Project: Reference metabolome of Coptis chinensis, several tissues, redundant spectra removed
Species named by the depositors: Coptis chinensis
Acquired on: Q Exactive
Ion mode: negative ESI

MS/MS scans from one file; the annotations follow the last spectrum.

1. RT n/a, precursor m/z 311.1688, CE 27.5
96.9597   1%
98.9559   3%
157.0870   1%
170.0035   1%
171.1026   2% = C9H15O3-
183.0121   19% = C8H7O3S-
293.2123   2%
311.1690   100% = C17H27O3S- (precursor)
2. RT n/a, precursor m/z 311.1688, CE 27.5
96.9597   1%
98.9559   3%
157.0870   1%
170.0035   1%
171.1026   2% = C9H15O3-
183.0121   19% = C8H7O3S-
293.2123   2%
311.1690   100% = C17H27O3S- (precursor)
3. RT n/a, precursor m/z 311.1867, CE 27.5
59.0138   1%
108.9210   1%
167.1443   2%
207.1754   1%
223.2066   1%
249.1853   8% = C16H25O2-
252.1013   1%
267.1967   100% = C16H27O3-
275.1657   10% = C17H23O3-
293.1762   32% = C17H25O4-
293.2083   2%
311.1865   59% = C17H27O5- (precursor)
4. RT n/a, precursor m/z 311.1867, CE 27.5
113.0974   1%
153.1283   1%
157.0867   4% = C8H13O3-
165.1279   1%
167.1442   2%
211.1334   1%
223.2064   1%
249.1857   8% = C16H25O2-
267.1968   100% = C16H27O3-
275.1652   8% = C17H23O3-
293.1765   41% = C17H25O4-
293.2113   6%
311.1865   73% = C17H27O5- (precursor)
5. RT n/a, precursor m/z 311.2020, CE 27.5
91.0704   2%
137.0593   2%
261.9855   2%
267.2120   13% = C20H27-
311.2016   100% = C21H27O2- (precursor)
6. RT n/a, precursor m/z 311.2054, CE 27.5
59.0137   6% = C2H3O2-
71.0139   1%
127.1123   2%
167.1069   2%
171.1027   2%
185.1374   3%
267.2155   2%
269.2126   6%
277.2176   81% = C18H29O2-
293.2109   2%
311.2057   100% = C18H31O2S- (precursor)
7. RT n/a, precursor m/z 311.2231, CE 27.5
57.0233   1%
59.0138   2%
113.0970   3% = C7H13O-
129.0922   7% = C7H13O2-
162.9092   1%
171.1031   1% = C9H15O3-
181.1239   7% = C11H17O2-
183.1386   5% = C11H19O2-
193.1239   2% = C12H17O2-
197.1180   9% = C11H17O3-
199.1344   2% = C11H19O3-
211.1338   16% = C12H19O3-
235.2265   1%
293.2135   12% = C18H29O3-
311.2231   100% = C18H31O4- (precursor)
8. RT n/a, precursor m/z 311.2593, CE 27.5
166.0884   1%
171.1033   1%
263.2387   3%
265.2541   85% = C18H33O-
265.7466   1%
311.2595   100% = C19H35O3- (precursor)
9. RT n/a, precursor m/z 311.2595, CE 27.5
59.0136   1% = C2H3O2-
129.0887   1%
132.0413   1%
183.1388   5% = C11H19O2-
199.1337   7% = C11H19O3-
260.2046   1%
293.2160   2%
293.2488   15% = C19H33O2-
311.2588   100% = C19H35O3- (precursor)
10. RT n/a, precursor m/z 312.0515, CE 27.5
107.9598   1%
172.8784   1%
182.0619   1%
194.0615   15% = C13H8NO-
195.0687   1%
196.0767   16% = C13H10NO-
198.0560   1%
200.0717   4%
208.0403   2%
209.0489   5%
210.0563   13% = C13H8NO2-
212.0719   29% = C13H10NO2-
222.0565   8% = C14H8NO2-
224.0717   78% = C14H10NO2-
228.0654   2%
238.0513   6% = C14H8NO3-
268.0618   100% = C15H10NO4-
312.0510   14% = C16H10NO6- (precursor)
11. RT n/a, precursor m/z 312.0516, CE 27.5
76.0191   2%
119.0501   1%
181.0534   1%
194.0611   12% = C13H8NO-
195.0685   2%
196.0767   20% = C13H10NO-
198.0562   2%
200.0712   4%
208.0401   2%
209.0495   7%
210.0562   12% = C13H8NO2-
212.0719   34% = C13H10NO2-
222.0560   10% = C14H8NO2-
224.0717   85% = C14H10NO2-
228.0665   4% = C13H10NO3-
238.0508   13% = C14H8NO3-
268.0618   100% = C15H10NO4-
312.0521   18% = C16H10NO6- (precursor)
12. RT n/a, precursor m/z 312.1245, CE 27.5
84.0074   2%
133.0535   2%
134.0371   2%
135.0453   16% = C8H7O2-
141.0919   2%
142.0960   2%
148.0531   89% = C9H8O2-•
176.0354   6% = C9H6NO3-
177.0434   2%
178.0510   50% = C9H8NO3-
190.0510   16% = C10H8NO3-
294.1801   2%
297.0994   12%
312.1245   100% = C18H18NO4- (precursor)
13. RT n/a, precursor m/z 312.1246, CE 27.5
133.0533   2%
134.0374   2%
135.0451   19% = C8H7O2-
147.0454   1% = C9H7O2-
148.0530   100% = C9H8O2-•
152.1852   1%
172.0522   1%
176.0353   6% = C9H6NO3-
177.0429   1%
178.0509   50% = C9H8NO3-
190.0512   20% = C10H8NO3-
191.0581   2%
253.0893   1%
297.1010   11% = C17H15NO4-•
312.1245   95% = C18H18NO4- (precursor)
14. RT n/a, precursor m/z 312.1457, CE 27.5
57.0345   4% = C3H5O-
71.0501   2%
80.1130   1%
85.0658   1%
167.1078   2%
179.1443   100% = C12H19O-
195.1392   7% = C12H19O2-
197.1550   20% = C12H21O2-
205.1230   2%
207.1387   2%
223.1336   18% = C13H19O3-
225.1496   21% = C13H21O3-
240.1605   33% = C13H22NO3-
269.1396   25% = C14H21O5-
294.1349   2%
312.1460   56% = C15H22NO6- (precursor)
15. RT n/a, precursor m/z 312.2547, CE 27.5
74.0247   100% = C2H4NO2-
84.0453   1%
268.2646   8% = C17H34NO-
312.2548   71% = C18H34NO3- (precursor)
16. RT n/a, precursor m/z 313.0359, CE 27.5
121.0294   2%
165.0194   4%
171.0450   3%
183.0822   1%
190.9991   10%
195.0452   4% = C13H7O2-
197.0612   13% = C13H9O2-
199.0401   2%
213.0560   2%
223.0403   7%
225.0920   4%
227.0714   4%
253.0504   3%
269.0458   100% = C15H9O5-
269.0816   24%
295.0248   46%
295.0613   26%
313.0356   71% = C16H9O7- (precursor)
17. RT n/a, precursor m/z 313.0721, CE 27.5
171.0818   1%
181.0659   7% = C13H9O-
193.0656   2%
197.0609   4%
208.0536   3%
209.0607   13% = C14H9O2-
210.0323   4%
224.0482   1%
225.0559   22% = C14H9O3-
237.0568   5% = C15H9O3-
253.0508   44% = C15H9O4-
281.0459   100% = C16H9O5-
313.0723   30% = C17H13O6- (precursor)
18. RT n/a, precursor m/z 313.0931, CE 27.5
59.0139   23% = C2H3O2-
71.0138   44% = C3H3O2-
73.0294   21% = C3H5O2-
75.0087   51% = C2H3O3-
83.0138   11% = C4H3O2-
85.0294   19% = C4H5O2-
99.0086   7% = C4H3O3-
101.0244   44% = C4H5O3-
106.0424   4%
107.0502   31% = C7H7O-
113.0246   18% = C5H5O3-
123.0453   12% = C7H7O2-
150.0325   11% = C8H6O3-•
151.0401   100% = C8H7O3-
161.0457   23% = C6H9O5-
207.1024   8% = C12H15O3-
269.1035   7% = C13H17O6-
313.0931   34% = C14H17O8- (precursor)
19. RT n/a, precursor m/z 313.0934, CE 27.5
59.0139   10% = C2H3O2-
71.0138   26% = C3H3O2-
72.9930   6% = C2HO3-
73.0292   11% = C3H5O2-
75.0087   100% = C2H3O3-
85.0295   12% = C4H5O2-
87.0087   9% = C3H3O3-
93.0345   7% = C6H5O-
99.0088   5% = C4H3O3-
101.0244   16% = C4H5O3-
106.0425   9%
107.0502   58% = C7H7O-
113.0247   10% = C5H5O3-
151.0401   81% = C8H7O3-
159.0299   2%
161.0454   11% = C6H9O5-
207.1034   5% = C12H15O3-
313.0943   27% = C14H17O8- (precursor)
20. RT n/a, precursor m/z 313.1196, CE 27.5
59.0138   7% = C2H3O2-
121.0536   2%
122.0612   5% = C7H8NO-
130.0874   6%
134.0615   2% = C8H8NO-
160.0639   2%
182.0821   2% = C9H12NO3-
213.1034   21% = C13H13N2O-
239.1206   2%
241.0987   10% = C14H13N2O2-
241.1344   17% = C15H17N2O-
251.1189   22% = C16H15N2O-
253.0955   2%
267.1137   2% = C16H15N2O2-
269.1297   18% = C16H17N2O2-
271.0870   3%
285.1248   20% = C16H17N2O3-
313.1205   100% = C17H17N2O4- (precursor)

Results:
1 (311.1688): Likely formula C17H28O3S ([M-H]-, ion C17H27O3S-). Likely class: Benzene and substituted derivatives. Confidence 0.95.
Possible structures for C17H28O3S [M-H]- (probability): 4-undecylbenzenesulfonic acid, CCCCCCCCCCCc1ccc(S(=O)(=O)O)cc1: 0.46; 4-undecan-3-ylbenzenesulfonic acid, CCCCCCCCC(CC)c1ccc(S(=O)(=O)O)cc1: 0.09; C11-LAS, CCCCCCC(CCCC)c1ccc(S(=O)(=O)O)cc1: 0.08; none of these: 0.37
2 (311.1688): Likely formula C17H28O3S ([M-H]-, ion C17H27O3S-). Likely class: Benzene and substituted derivatives.
Possible structures for C17H28O3S [M-H]- (probability): 4-undecylbenzenesulfonic acid, CCCCCCCCCCCc1ccc(S(=O)(=O)O)cc1: 0.46; 4-undecan-3-ylbenzenesulfonic acid, CCCCCCCCC(CC)c1ccc(S(=O)(=O)O)cc1: 0.09; C11-LAS, CCCCCCC(CCCC)c1ccc(S(=O)(=O)O)cc1: 0.08; none of these: 0.37
3 (311.1867): Likely formula C17H28O5 ([M-H]-, ion C17H27O5-).
Possible structures for C17H28O5 [M-H]- (probability): 11-(2-hydroxy-3,4-dimethyl-5-oxofuran-2-yl)undecanoic acid, CC1=C(C)C(O)(CCCCCCCCCCC(=O)O)OC1=O: 0.35; none of these: 0.65
4 (311.1867): Likely formula C17H28O5 ([M-H]-, ion C17H27O5-). Confidence 0.98.
Possible structures for C17H28O5 [M-H]- (probability): 11-(2-hydroxy-3,4-dimethyl-5-oxofuran-2-yl)undecanoic acid, CC1=C(C)C(O)(CCCCCCCCCCC(=O)O)OC1=O: 0.35; none of these: 0.65
5 (311.2020): The ion is C21H27O2-.
6 (311.2054): Likely formula C18H32O2S ([M-H]-, ion C18H31O2S-). Confidence 0.96.
Possible structures for C18H32O2S [M-H]- (probability): 8-[3-[(E)-oct-2-enyl]thiiran-2-yl]octanoic acid, CCCCCC=CCC1SC1CCCCCCCC(=O)O: 0.14; 11-(3-pentylthiiran-2-yl)undec-9-enoic acid, CCCCCC1SC1CC=CCCCCCCCC(=O)O: 0.09; none of these: 0.77
7 (311.2231): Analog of FA 18:2;O; mass difference +15.9949, +O. 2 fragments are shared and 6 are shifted. Likely C18H32O4, observed as [M-H]-. The link is tentative.
8 (311.2593): The ion is C19H35O3-. Likely class: Fatty Acyls.
9 (311.2595): The ion is C19H35O3-. Likely class: Fatty Acyls. Confidence 1.00.
10 (312.0515): Likely formula C16H11NO6 ([M-H]-, ion C16H10NO6-).
11 (312.0516): Likely formula C16H11NO6 ([M-H]-, ion C16H10NO6-). Confidence 0.99.
12 (312.1245): Putatively feruloyltyramine (C18H19NO4, [M-H]-): COc1cc(C=CC(=O)NCCc2ccc(O)cc2)ccc1O The isomer N-Caffeoyl O-methyltyramine (COc1ccc(CCNC(=O)C=Cc2ccc(O)c(O)c2)cc1) fits about as well.
13 (312.1246): Putatively feruloyltyramine (C18H19NO4, [M-H]-): COc1cc(C=CC(=O)NCCc2ccc(O)cc2)ccc1O Could also be N-Caffeoyl O-methyltyramine (COc1ccc(CCNC(=O)C=Cc2ccc(O)c(O)c2)cc1).
14 (312.1457): Formula only (level 4): C15H23NO6, [M-H]-.
15 (312.2547): N-palmitoylglycine, CCCCCCCCCCCCCCCC(=O)NCC(=O)O or a close isomer (C18H35NO3, [M-H]-). Likely class: Carboxylic acids and derivatives.
Possible structures for C18H35NO3 [M-H]- (probability): N-palmitoylglycine, CCCCCCCCCCCCCCCC(=O)NCC(=O)O: 0.94; none of these: 0.06
16 (313.0359): Likely formula C16H10O7 ([M-H]-, ion C16H9O7-). Likely class: Anthracenes. Confidence 1.00.
17 (313.0721): The ion is C17H13O6-.
18 (313.0931): The ion is C14H17O8-. Likely class: Organooxygen compounds. Confidence 1.00.
19 (313.0934): Likely formula C14H18O8 ([M-H]-, ion C14H17O8-). Likely class: Organooxygen compounds.
Possible structures for C14H18O8 [M-H]- (probability): O=C(O)Cc1ccc(OC2OC(CO)C(O)C(O)C2O)cc1: 0.40; none of these: 0.60
20 (313.1196): Ion formula probably C17H17N2O4-. Confidence 0.83.
